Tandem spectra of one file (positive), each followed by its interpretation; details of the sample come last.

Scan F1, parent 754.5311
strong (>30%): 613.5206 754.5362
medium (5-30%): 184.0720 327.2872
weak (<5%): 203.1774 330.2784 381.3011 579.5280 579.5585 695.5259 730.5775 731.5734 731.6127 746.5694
Fragments are those of a phosphatidylethanolamine. Mass fits PE 37:4, C42H76NO8P, as [M+H]+. RT 6.6 min.
Peaks:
- m/z 327.2872 C20H39O3+
- m/z 613.5206 C40H69O4+
- m/z 754.5362 C42H77NO8P+ (precursor)

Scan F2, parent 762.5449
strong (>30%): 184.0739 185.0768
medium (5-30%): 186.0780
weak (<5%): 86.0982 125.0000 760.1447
Lipid: PC O-36:7 (C44H76NO7P, [M+H]+). Only the total of carbons and double bonds is known. RT 6.7 min.
Peaks:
- m/z 125.0000 C2H6O4P+
- m/z 184.0739 C5H15NO4P+

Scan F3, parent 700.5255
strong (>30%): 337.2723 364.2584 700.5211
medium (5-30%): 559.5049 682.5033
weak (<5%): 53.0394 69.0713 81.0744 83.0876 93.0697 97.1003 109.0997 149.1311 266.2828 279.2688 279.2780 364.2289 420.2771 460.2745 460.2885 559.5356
Level 3: C39H74NO7P | [M+H]+ | PE O-34:3 or isomer. Only the total of carbons and double bonds is known. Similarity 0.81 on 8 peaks. RT 6.8 min.
Peaks:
- m/z 266.2828 C18H36N+
- m/z 279.2688 C19H35O+
- m/z 337.2723 C21H37O3+
- m/z 364.2584 C18H39NO4P+
- m/z 559.5049 C37H67O3+
- m/z 700.5211 C39H75NO7P+ (precursor)

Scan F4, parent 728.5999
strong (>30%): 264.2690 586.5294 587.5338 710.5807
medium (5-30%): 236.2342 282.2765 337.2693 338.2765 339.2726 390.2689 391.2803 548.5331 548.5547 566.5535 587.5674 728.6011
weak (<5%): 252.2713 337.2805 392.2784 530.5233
Lipid: HexCer 18:1;O2/18:0 (C42H81NO8, [M+H]+). RT 6.8 min.
Peaks:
- m/z 264.2690 C18H34N+
- m/z 548.5331 C40H68+•
- m/z 566.5535 C36H72NO3+
- m/z 586.5294 C39H70O3+•
- m/z 728.6011 C42H82NO8+ (precursor)

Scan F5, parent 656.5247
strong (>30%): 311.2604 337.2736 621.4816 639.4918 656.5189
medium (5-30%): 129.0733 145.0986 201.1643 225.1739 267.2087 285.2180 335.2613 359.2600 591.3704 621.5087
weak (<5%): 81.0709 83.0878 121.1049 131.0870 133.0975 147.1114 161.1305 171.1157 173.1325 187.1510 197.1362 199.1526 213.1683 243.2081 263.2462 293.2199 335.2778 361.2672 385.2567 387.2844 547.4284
Formula only (level 4): ion C41H70NO5+; adduct uncertain. RT 7.0 min.
Peaks:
- m/z 171.1157 C13H15+
- m/z 201.1643 C15H21+
- m/z 311.2604 C22H33N+•
- m/z 335.2613 C24H33N+•
- m/z 335.2778 C18H39O5+
- m/z 337.2736 C21H37O3+
- m/z 621.5087 C41H67NO3+•
- m/z 656.5189 C41H70NO5+ (precursor)

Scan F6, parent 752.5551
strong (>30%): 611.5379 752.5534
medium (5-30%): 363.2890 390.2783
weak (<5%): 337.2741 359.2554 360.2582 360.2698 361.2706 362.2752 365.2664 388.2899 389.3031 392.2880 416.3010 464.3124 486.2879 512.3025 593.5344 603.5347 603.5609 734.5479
Ion C43H79NO7P+, likely [M+H]+ of C43H78NO7P; structure open. RT 7.0 min.
Peaks:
- m/z 363.2890 C23H39O3+
- m/z 603.5347 C39H71O4+
- m/z 611.5379 C41H71O3+
- m/z 752.5534 C43H79NO7P+ (precursor)

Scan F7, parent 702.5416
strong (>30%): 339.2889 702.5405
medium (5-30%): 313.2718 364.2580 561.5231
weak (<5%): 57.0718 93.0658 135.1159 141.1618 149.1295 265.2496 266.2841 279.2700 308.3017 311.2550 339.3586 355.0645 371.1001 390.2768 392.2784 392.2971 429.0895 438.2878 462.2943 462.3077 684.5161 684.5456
Composition C39H77NO7P+; not identified further. RT 7.2 min.
Peaks:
- m/z 279.2700 C19H35O+
- m/z 313.2718 C19H37O3+
- m/z 339.2889 C21H39O3+
- m/z 390.2768 C20H41NO4P+
- m/z 561.5231 C37H69O3+
- m/z 702.5405 C39H77NO7P+ (precursor)

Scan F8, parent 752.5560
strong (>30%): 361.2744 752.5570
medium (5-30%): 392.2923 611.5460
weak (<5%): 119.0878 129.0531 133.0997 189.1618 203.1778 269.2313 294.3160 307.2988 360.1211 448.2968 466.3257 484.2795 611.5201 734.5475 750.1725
Composition C43H79NO7P+; not identified further. RT 7.4 min.
Peaks:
- m/z 294.3160 C20H40N+
- m/z 307.2988 C21H39O+
- m/z 361.2744 C23H37O3+
- m/z 484.2795 C25H43NO6P+
- m/z 734.5475 C43H77NO6P+ (H2O lost)
- m/z 752.5570 C43H79NO7P+ (precursor)

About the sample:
Species: Homo sapiens
Material: plasma
Time: visit 3
Clinical group: metabolic syndrome
Project: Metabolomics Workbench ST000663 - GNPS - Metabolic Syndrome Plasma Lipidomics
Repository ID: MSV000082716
